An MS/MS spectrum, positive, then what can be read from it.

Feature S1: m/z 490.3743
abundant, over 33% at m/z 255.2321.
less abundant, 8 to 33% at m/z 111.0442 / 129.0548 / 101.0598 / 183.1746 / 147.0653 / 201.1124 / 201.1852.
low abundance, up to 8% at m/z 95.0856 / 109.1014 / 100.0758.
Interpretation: Ion C26H52NO7+, likely [M+NH4]+ of C26H48O7; structure open. Retention time: 11.2 min.
Peaks: 255.2321 C16H31O2+ | 201.1852 C12H25O2+ | 201.1124 C10H17O4+ | 183.1746 C12H23O+ | 111.0442 C6H7O2+ | 109.1014 C8H13+ | 101.0598 C5H9O2+ | 95.0856 C7H11+

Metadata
Source given for the study: environmental samples
Acquired on: Q Exactive
Study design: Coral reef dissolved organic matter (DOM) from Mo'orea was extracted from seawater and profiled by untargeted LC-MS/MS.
Method: Q Exactive LC-MS/MS, PPL extract
Material: seawater DOM (PPL extract)
Setting: coral reef, Mo'orea
Project: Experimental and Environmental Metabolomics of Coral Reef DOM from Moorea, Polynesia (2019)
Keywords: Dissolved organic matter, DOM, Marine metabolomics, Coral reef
